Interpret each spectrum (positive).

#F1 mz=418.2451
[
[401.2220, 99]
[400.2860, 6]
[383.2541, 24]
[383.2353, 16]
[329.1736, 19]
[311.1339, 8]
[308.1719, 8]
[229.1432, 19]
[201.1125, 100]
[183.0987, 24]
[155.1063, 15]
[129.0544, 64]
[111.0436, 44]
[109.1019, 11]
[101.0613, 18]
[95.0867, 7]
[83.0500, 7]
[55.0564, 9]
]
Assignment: The ion is C20H36NO8+. Class: Carboxylic acids and derivatives. tR 316 s.
Assigned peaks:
m/z 83.0500 C5H7O+
m/z 95.0867 C7H11+
m/z 101.0613 C5H9O2+
m/z 109.1019 C8H13+
m/z 111.0436 C6H7O2+
m/z 129.0544 C6H9O3+
m/z 155.1063 C9H15O2+
m/z 201.1125 C10H17O4+
m/z 229.1432 C12H21O4+
m/z 308.1719 C13H26NO7+
m/z 329.1736 C20H25O4+

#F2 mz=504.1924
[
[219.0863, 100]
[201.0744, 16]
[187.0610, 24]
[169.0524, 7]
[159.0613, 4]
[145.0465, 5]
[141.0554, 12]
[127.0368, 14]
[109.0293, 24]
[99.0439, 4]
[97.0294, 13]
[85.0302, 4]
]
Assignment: Likely formula C18H30O15 ([M+NH4]+, ion C18H34NO15+). tR 58 s.
Assigned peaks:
m/z 97.0294 C5H5O2+
m/z 109.0293 C6H5O2+
m/z 141.0554 C7H9O3+
m/z 187.0610 C8H11O5+
m/z 201.0744 C9H13O5+
m/z 219.0863 C9H15O6+

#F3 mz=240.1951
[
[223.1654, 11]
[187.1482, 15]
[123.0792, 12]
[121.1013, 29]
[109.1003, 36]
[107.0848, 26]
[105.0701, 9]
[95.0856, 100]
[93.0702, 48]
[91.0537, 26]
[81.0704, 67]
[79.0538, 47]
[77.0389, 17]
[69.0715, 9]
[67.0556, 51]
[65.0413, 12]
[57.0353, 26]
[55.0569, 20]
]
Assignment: The ion is C14H26NO2+. tR 317 s.
Assigned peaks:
m/z 67.0556 C5H7+
m/z 77.0389 C6H5+
m/z 79.0538 C6H7+
m/z 81.0704 C6H9+
m/z 91.0537 C7H7+
m/z 93.0702 C7H9+
m/z 95.0856 C7H11+
m/z 105.0701 C8H9+
m/z 107.0848 C8H11+
m/z 109.1003 C8H13+
m/z 121.1013 C9H13+
m/z 123.0792 C8H11O+
m/z 187.1482 C14H19+

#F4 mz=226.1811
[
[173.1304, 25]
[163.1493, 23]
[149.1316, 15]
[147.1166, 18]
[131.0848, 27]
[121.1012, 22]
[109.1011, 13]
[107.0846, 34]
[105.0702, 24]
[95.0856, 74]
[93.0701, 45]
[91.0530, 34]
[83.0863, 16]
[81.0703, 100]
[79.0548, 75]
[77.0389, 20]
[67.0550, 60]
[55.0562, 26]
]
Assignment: The ion is C13H24NO2+. tR 287 s.
Assigned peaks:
m/z 67.0550 C5H7+
m/z 77.0389 C6H5+
m/z 79.0548 C6H7+
m/z 81.0703 C6H9+
m/z 83.0863 C6H11+
m/z 91.0530 C7H7+
m/z 93.0701 C7H9+
m/z 95.0856 C7H11+
m/z 105.0702 C8H9+
m/z 107.0846 C8H11+
m/z 109.1011 C8H13+
m/z 121.1012 C9H13+
m/z 131.0848 C10H11+
m/z 147.1166 C11H15+
m/z 149.1316 C11H17+
m/z 163.1493 C12H19+

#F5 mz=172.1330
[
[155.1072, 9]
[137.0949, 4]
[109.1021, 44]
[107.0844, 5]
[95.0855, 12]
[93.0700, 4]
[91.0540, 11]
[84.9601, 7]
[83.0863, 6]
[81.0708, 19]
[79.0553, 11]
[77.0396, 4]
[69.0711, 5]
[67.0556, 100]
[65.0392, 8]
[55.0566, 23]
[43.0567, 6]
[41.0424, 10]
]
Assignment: The ion is C9H18NO2+. tR 162 s.
Assigned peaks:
m/z 65.0392 C5H5+
m/z 67.0556 C5H7+
m/z 69.0711 C5H9+
m/z 77.0396 C6H5+
m/z 79.0553 C6H7+
m/z 81.0708 C6H9+
m/z 83.0863 C6H11+
m/z 91.0540 C7H7+
m/z 93.0700 C7H9+
m/z 95.0855 C7H11+
m/z 107.0844 C8H11+
m/z 109.1021 C8H13+
m/z 137.0949 C9H13O+
m/z 155.1072 C9H15O2+

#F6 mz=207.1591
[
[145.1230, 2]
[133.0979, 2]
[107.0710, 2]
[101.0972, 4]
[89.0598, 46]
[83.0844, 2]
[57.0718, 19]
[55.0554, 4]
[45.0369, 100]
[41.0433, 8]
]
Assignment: Level 2: Triethylene glycol monobutyl ether | C10H22O4 | [M+H]+ | CCCCOCCOCCOCCO. Belongs to Organic oxygen compounds / Organooxygen compounds. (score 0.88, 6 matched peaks). tR 213 s.
Assigned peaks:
m/z 55.0554 C4H7+
m/z 89.0598 C4H9O2+ (piece *CCOCCO)
m/z 101.0972 C6H13O+ (piece *CCOCCCC)
m/z 145.1230 C8H17O2+ (piece *CCOCCOCCCC)

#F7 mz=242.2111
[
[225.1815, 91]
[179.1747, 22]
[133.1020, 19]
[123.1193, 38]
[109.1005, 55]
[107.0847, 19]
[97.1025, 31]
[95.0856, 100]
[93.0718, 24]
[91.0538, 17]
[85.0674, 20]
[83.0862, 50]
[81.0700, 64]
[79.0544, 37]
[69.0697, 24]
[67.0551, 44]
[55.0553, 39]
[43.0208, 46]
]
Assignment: The ion is C14H28NO2+. tR 317 s.
Assigned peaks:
m/z 55.0553 C4H7+
m/z 67.0551 C5H7+
m/z 69.0697 C5H9+
m/z 79.0544 C6H7+
m/z 81.0700 C6H9+
m/z 83.0862 C6H11+
m/z 91.0538 C7H7+
m/z 95.0856 C7H11+
m/z 97.1025 C7H13+
m/z 107.0847 C8H11+
m/z 109.1005 C8H13+
m/z 133.1020 C10H13+

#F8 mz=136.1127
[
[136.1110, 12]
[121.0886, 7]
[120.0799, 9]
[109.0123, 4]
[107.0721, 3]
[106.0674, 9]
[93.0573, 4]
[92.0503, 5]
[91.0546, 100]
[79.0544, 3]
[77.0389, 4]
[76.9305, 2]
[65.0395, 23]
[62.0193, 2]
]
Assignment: The ion is C9H14N+. Class: Benzene and substituted derivatives. tR 127 s.
Assigned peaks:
m/z 65.0395 C5H5+
m/z 77.0389 C6H5+
m/z 91.0546 C7H7+
m/z 92.0503 C6H6N+
m/z 120.0799 C8H10N+
m/z 136.1110 C9H14N+ precursor

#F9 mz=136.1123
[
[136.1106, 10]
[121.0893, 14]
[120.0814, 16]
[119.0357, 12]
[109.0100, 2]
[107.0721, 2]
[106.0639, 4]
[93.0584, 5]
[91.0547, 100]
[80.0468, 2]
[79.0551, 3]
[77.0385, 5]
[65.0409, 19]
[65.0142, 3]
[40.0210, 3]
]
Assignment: The ion is C9H14N+. Class: Benzene and substituted derivatives. tR 41 s.
Assigned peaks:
m/z 77.0385 C6H5+
m/z 91.0547 C7H7+
m/z 120.0814 C8H10N+
m/z 136.1106 C9H14N+ precursor

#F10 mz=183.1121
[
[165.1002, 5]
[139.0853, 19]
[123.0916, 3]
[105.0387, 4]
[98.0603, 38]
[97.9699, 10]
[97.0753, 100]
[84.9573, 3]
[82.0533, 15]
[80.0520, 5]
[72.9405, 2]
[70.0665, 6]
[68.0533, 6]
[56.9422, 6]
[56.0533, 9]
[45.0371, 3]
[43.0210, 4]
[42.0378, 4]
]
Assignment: The ion is C9H15N2O2+. tR 132 s.
Assigned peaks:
m/z 70.0665 C4H8N+
m/z 97.0753 C5H9N2+
m/z 98.0603 C5H8NO+
m/z 139.0853 C7H11N2O+

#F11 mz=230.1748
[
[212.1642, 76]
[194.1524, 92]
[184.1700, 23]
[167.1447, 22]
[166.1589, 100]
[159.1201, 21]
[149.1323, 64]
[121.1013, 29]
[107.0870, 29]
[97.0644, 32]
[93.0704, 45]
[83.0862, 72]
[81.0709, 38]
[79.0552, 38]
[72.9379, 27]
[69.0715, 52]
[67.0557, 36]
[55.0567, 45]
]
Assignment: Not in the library, but it fragments like Dodecanedioic acid (O=C(O)CCCCCCCCCCC(=O)O) offset by -0.9840 = +HN -O. That gives C12H23NO3 ([M+H]+). Treat the relationship as a lead only. tR 264 s.
Assigned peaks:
m/z 67.0557 C5H7+
m/z 69.0715 C5H9+
m/z 79.0552 C6H7+
m/z 81.0709 C6H9+
m/z 83.0862 C6H11+
m/z 93.0704 C7H9+
m/z 97.0644 C6H9O+
m/z 107.0870 C8H11+
m/z 121.1013 C9H13+
m/z 149.1323 C11H17+
m/z 166.1589 C11H20N+
m/z 167.1447 C11H19O+
m/z 184.1700 C11H22NO+
m/z 194.1524 C12H20NO+
m/z 212.1642 C12H22NO2+

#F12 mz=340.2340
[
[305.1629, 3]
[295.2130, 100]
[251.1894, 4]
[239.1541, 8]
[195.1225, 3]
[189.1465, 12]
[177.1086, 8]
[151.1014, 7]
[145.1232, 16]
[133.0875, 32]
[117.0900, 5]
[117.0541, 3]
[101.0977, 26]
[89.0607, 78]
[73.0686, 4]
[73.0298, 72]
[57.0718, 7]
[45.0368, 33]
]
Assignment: Likely formula C15H30O7 ([M+NH4]+, ion C15H34NO7+). tR 254 s.
Assigned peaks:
m/z 73.0298 C3H5O2+
m/z 89.0607 C4H9O2+
m/z 101.0977 C6H13O+
m/z 117.0900 C6H13O2+
m/z 133.0875 C6H13O3+
m/z 145.1232 C8H17O2+
m/z 295.2130 C14H31O6+
Structure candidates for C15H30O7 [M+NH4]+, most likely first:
CCCCOCCOCCOCCOCCOCCOC=O (in silico) (0.23)
something else (0.77)

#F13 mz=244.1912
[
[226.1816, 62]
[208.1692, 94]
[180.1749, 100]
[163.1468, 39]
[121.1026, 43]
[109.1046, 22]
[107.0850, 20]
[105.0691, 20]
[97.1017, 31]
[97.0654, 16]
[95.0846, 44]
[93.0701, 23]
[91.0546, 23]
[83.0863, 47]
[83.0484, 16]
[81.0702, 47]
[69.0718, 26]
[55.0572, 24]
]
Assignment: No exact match. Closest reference: Brassylic acid, O=C(O)CCCCCCCCCCCC(=O)O ([M+H]+ 245.1747), shifted by -0.9840 (+HN -O). Ion C13H26NO3+, neutral C13H25NO3. Probably O replaced by NH (such as acid to amide); the site is not known. Treat the relationship as a lead only. tR 294 s.
Assigned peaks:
m/z 81.0702 C6H9+
m/z 83.0484 C5H7O+
m/z 83.0863 C6H11+
m/z 91.0546 C7H7+
m/z 93.0701 C7H9+
m/z 95.0846 C7H11+
m/z 97.0654 C6H9O+
m/z 97.1017 C7H13+
m/z 105.0691 C8H9+
m/z 107.0850 C8H11+
m/z 121.1026 C9H13+
m/z 163.1468 C12H19+
m/z 180.1749 C12H22N+
m/z 208.1692 C13H22NO+
m/z 226.1816 C13H24NO2+

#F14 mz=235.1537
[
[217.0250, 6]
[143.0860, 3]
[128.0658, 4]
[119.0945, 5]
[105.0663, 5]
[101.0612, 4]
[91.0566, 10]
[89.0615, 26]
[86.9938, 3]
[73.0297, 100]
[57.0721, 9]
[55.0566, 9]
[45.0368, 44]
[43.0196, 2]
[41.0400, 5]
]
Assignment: The ion is C11H23O5+. This ion alone may not settle the call. tR 253 s.
Assigned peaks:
m/z 41.0400 C3H5+
m/z 73.0297 C3H5O2+

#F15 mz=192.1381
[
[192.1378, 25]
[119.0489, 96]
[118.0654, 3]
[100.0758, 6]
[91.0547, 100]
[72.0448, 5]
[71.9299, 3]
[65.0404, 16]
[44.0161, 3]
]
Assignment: The ion is C12H18NO+. Class: Benzene and substituted derivatives. tR 292 s.
Assigned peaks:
m/z 72.0448 C3H6NO+
m/z 91.0547 C7H7+
m/z 100.0758 C5H10NO+
m/z 119.0489 C8H7O+
m/z 192.1378 C12H18NO+ precursor

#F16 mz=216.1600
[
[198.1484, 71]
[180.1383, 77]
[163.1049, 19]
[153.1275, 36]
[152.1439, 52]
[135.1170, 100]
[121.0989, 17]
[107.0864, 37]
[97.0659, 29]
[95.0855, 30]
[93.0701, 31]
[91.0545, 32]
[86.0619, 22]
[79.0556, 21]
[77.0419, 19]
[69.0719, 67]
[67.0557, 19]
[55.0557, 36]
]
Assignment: Likely formula C11H21NO3 ([M+H]+, ion C11H22NO3+). Class: Fatty Acyls. tR 232 s.
Assigned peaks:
m/z 55.0557 C4H7+
m/z 67.0557 C5H7+
m/z 79.0556 C6H7+
m/z 91.0545 C7H7+
m/z 93.0701 C7H9+
m/z 95.0855 C7H11+
m/z 97.0659 C6H9O+
m/z 107.0864 C8H11+
m/z 135.1170 C10H15+
m/z 152.1439 C10H18N+
m/z 153.1275 C10H17O+
m/z 180.1383 C11H18NO+
m/z 198.1484 C11H20NO2+
Structure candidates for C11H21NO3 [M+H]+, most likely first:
11-amino-11-oxoundecanoic acid, NC(=O)CCCCCCCCCC(=O)O (in silico) (0.18)
something else (0.82)

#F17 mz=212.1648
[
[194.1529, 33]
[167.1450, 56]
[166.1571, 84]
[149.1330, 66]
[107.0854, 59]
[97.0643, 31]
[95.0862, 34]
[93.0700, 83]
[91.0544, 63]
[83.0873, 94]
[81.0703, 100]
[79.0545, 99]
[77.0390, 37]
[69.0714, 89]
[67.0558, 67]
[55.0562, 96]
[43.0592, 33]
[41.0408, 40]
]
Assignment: The ion is C12H22NO2+. tR 265 s.
Assigned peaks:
m/z 67.0558 C5H7+
m/z 69.0714 C5H9+
m/z 77.0390 C6H5+
m/z 79.0545 C6H7+
m/z 81.0703 C6H9+
m/z 91.0544 C7H7+
m/z 93.0700 C7H9+
m/z 95.0862 C7H11+
m/z 97.0643 C6H9O+
m/z 107.0854 C8H11+
m/z 149.1330 C11H17+
m/z 194.1529 C12H20NO+
Structure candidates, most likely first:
12-amino-12-oxododecanoic acid, NC(=O)CCCCCCCCCCC(=O)O as [M+H-H2O]+ (in silico) (0.06)
azacyclotridecane-2,13-dione, O=C1CCCCCCCCCCC(=O)N1 as [M+H]+ (0.06)
something else (0.88)

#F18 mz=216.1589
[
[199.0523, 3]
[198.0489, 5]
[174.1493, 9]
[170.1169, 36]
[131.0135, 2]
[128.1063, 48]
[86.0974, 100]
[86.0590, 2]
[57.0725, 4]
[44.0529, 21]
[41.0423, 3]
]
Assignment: Level 2: Ethyl 3-(N-butylacetamido)propionate | C11H21NO3 | [M+H]+ | CCCCN(CCC(=O)OCC)C(C)=O. Compound class: Organic acids and derivatives > Carboxylic acids and derivatives. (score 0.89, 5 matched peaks). tR 261 s.
Assigned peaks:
m/z 86.0974 C5H12N+
m/z 128.1063 C7H14NO+ (piece *CN(CCCC)C(C)=O)
m/z 170.1169 C9H16NO2+
m/z 174.1493 C9H20NO2+

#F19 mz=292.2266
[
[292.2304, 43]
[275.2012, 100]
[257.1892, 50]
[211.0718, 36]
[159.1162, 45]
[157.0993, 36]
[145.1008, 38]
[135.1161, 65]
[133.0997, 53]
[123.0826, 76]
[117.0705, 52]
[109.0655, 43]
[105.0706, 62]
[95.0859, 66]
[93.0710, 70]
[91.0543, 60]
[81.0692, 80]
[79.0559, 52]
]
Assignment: The ion is C18H30NO2+. tR 270 s.
Assigned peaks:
m/z 81.0692 C6H9+
m/z 91.0543 C7H7+
m/z 93.0710 C7H9+
m/z 95.0859 C7H11+
m/z 105.0706 C8H9+
m/z 109.0655 C7H9O+
m/z 117.0705 C9H9+
m/z 133.0997 C10H13+
m/z 135.1161 C10H15+
m/z 145.1008 C11H13+
m/z 159.1162 C12H15+
m/z 257.1892 C18H25O+
m/z 275.2012 C18H27O2+
m/z 292.2304 C18H30NO2+ precursor

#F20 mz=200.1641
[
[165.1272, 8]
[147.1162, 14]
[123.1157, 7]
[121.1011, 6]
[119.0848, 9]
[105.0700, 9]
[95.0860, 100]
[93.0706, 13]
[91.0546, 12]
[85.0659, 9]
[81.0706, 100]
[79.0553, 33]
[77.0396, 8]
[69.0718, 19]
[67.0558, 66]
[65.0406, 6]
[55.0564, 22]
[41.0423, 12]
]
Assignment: The ion is C11H22NO2+. tR 243 s.
Assigned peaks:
m/z 67.0558 C5H7+
m/z 77.0396 C6H5+
m/z 79.0553 C6H7+
m/z 81.0706 C6H9+
m/z 85.0659 C5H9O+
m/z 91.0546 C7H7+
m/z 93.0706 C7H9+
m/z 95.0860 C7H11+
m/z 105.0700 C8H9+
m/z 119.0848 C9H11+
m/z 121.1011 C9H13+
m/z 123.1157 C9H15+
m/z 147.1162 C11H15+
m/z 165.1272 C11H17O+

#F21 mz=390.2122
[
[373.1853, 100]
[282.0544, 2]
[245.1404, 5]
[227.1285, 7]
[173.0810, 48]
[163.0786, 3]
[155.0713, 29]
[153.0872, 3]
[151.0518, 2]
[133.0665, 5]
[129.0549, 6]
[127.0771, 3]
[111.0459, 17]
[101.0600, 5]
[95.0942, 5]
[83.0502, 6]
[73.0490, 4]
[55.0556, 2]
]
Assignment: Likely formula C18H28O8 ([M+NH4]+, ion C18H32NO8+). Class: Carboxylic acids and derivatives. tR 285 s.
Assigned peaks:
m/z 83.0502 C5H7O+
m/z 101.0600 C5H9O2+
m/z 129.0549 C6H9O3+
m/z 155.0713 C8H11O3+
m/z 173.0810 C8H13O4+
m/z 227.1285 C12H19O4+
m/z 245.1404 C12H21O5+
m/z 373.1853 C18H29O8+
Structure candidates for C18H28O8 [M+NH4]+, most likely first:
O=C1CCCCC(=O)OCCOC(=O)CCCCC(=O)OCCCCO1 (in silico) (0.11)
something else (0.89)

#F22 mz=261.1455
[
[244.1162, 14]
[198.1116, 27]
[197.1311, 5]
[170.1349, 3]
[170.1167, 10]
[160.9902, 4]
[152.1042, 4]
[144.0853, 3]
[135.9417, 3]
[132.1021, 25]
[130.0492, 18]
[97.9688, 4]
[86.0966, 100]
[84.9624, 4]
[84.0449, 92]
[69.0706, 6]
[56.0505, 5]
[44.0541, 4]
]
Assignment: Formula C11H20N2O5, ion [M+H]+. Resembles gamma-Glutamylleucine (CC(C)CC(N=C(O)CCC(N)C(=O)O)C(=O)O) but not peak for peak; possibly an isomer. (Carboxylic acids and derivatives). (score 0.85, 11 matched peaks). tR 133 s.
Assigned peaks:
m/z 84.0449 C4H6NO+
m/z 86.0966 C5H12N+
m/z 130.0492 C5H8NO3+
m/z 132.1021 C6H14NO2+
m/z 170.1167 C9H16NO2+
m/z 198.1116 C10H16NO3+

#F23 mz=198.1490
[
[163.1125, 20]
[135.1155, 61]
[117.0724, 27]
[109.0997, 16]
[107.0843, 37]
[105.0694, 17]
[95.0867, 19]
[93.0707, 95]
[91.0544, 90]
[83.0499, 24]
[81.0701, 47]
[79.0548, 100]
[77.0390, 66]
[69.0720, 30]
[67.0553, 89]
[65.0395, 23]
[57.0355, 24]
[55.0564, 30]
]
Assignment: The ion is C11H20NO2+. tR 221 s.
Assigned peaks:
m/z 65.0395 C5H5+
m/z 67.0553 C5H7+
m/z 77.0390 C6H5+
m/z 79.0548 C6H7+
m/z 81.0701 C6H9+
m/z 83.0499 C5H7O+
m/z 91.0544 C7H7+
m/z 93.0707 C7H9+
m/z 95.0867 C7H11+
m/z 105.0694 C8H9+
m/z 107.0843 C8H11+
m/z 109.0997 C8H13+
m/z 135.1155 C10H15+
m/z 163.1125 C11H15O+

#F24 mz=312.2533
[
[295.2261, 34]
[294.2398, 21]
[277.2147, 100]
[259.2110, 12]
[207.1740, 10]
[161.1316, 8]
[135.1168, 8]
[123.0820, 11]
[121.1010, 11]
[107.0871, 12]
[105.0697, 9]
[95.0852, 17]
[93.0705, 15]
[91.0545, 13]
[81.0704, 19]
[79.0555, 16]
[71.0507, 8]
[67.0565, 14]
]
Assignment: The ion is C18H34NO3+. tR 324 s.
Assigned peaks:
m/z 71.0507 C4H7O+
m/z 79.0555 C6H7+
m/z 81.0704 C6H9+
m/z 91.0545 C7H7+
m/z 93.0705 C7H9+
m/z 95.0852 C7H11+
m/z 105.0697 C8H9+
m/z 107.0871 C8H11+
m/z 121.1010 C9H13+
m/z 123.0820 C8H11O+
m/z 135.1168 C10H15+
m/z 161.1316 C12H17+
m/z 207.1740 C14H23O+
m/z 277.2147 C18H29O2+
m/z 295.2261 C18H31O3+

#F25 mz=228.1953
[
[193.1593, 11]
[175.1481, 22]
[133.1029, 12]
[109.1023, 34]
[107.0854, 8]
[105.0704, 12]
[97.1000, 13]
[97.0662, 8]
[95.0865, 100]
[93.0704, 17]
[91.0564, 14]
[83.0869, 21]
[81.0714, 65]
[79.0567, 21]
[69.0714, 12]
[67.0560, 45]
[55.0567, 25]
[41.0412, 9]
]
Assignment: The ion is C13H26NO2+. Class: Fatty Acyls. tR 308 s.
Assigned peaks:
m/z 69.0714 C5H9+
m/z 81.0714 C6H9+
m/z 83.0869 C6H11+
m/z 93.0704 C7H9+
m/z 95.0865 C7H11+
m/z 97.0662 C6H9O+
m/z 97.1000 C7H13+
m/z 105.0704 C8H9+
m/z 107.0854 C8H11+
m/z 109.1023 C8H13+
m/z 175.1481 C13H19+
m/z 193.1593 C13H21O+

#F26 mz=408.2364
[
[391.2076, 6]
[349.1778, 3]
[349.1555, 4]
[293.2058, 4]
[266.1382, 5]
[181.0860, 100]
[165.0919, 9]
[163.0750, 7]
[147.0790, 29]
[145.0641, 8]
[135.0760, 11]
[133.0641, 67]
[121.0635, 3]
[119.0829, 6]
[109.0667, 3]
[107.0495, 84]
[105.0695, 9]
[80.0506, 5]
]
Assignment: Likely formula C22H30O6 ([M+NH4]+, ion C22H34NO6+). tR 307 s.
Assigned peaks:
m/z 105.0695 C8H9+
m/z 107.0495 C7H7O+
m/z 133.0641 C9H9O+
m/z 145.0641 C10H9O+
m/z 147.0790 C10H11O+
m/z 163.0750 C10H11O2+
m/z 165.0919 C10H13O2+
m/z 181.0860 C10H13O3+
m/z 266.1382 C14H20NO4+

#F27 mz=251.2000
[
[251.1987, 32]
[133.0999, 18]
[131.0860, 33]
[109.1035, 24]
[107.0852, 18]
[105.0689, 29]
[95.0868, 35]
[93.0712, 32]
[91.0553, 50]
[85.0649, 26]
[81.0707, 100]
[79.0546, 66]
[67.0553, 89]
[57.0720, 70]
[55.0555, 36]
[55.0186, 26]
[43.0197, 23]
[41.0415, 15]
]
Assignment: The ion is C16H27O2+. tR 314 s.
Assigned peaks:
m/z 55.0186 C3H3O+
m/z 55.0555 C4H7+
m/z 67.0553 C5H7+
m/z 79.0546 C6H7+
m/z 81.0707 C6H9+
m/z 85.0649 C5H9O+
m/z 91.0553 C7H7+
m/z 93.0712 C7H9+
m/z 95.0868 C7H11+
m/z 105.0689 C8H9+
m/z 107.0852 C8H11+
m/z 131.0860 C10H11+
m/z 133.0999 C10H13+
m/z 251.1987 C16H27O2+ precursor

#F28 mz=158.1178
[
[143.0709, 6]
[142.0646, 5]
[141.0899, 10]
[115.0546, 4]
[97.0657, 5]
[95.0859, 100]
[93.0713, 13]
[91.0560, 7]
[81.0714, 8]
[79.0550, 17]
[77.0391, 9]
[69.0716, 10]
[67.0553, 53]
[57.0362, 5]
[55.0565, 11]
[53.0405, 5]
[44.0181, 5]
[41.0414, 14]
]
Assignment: The ion is C8H16NO2+. Class: Oxanes. tR 140 s.
Assigned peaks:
m/z 67.0553 C5H7+
m/z 77.0391 C6H5+
m/z 79.0550 C6H7+
m/z 81.0714 C6H9+
m/z 93.0713 C7H9+
m/z 95.0859 C7H11+
m/z 97.0657 C6H9O+
m/z 141.0899 C8H13O2+

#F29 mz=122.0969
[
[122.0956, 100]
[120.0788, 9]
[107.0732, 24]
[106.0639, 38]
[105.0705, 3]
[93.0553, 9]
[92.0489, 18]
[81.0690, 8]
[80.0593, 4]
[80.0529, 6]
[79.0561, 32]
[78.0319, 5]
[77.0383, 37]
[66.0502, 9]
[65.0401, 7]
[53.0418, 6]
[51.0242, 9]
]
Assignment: Likely formula C8H11N ([M+H]+, ion C8H12N+). Class: Pyridines and derivatives. tR 41 s.
Assigned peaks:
m/z 51.0242 C4H3+
m/z 65.0401 C5H5+
m/z 77.0383 C6H5+
m/z 81.0690 C6H9+
m/z 92.0489 C6H6N+
m/z 105.0705 C8H9+
m/z 106.0639 C7H8N+
m/z 122.0956 C8H12N+ precursor
Structure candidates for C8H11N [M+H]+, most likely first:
2,4,6-Trimethylpyridine, Cc1cc(C)nc(C)c1 (0.15)
2,3,6-trimethylpyridine, Cc1ccc(C)c(C)n1 (0.06)
2,3,5-Trimethylpyridine, Cc1cnc(C)c(C)c1 (0.04)
something else (0.75)

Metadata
Source given for the study: unidentified soil organisms
Mass spectrometer: TripleTOF 5600
Study design: Untargeted metabolomics of soil samples was used to study how soil metabolites change under different nitrogen deposition conditions.
Material: soil
Method: positive mode, TripleTOF 5600
Dataset: Nitrogen deposition soil samples
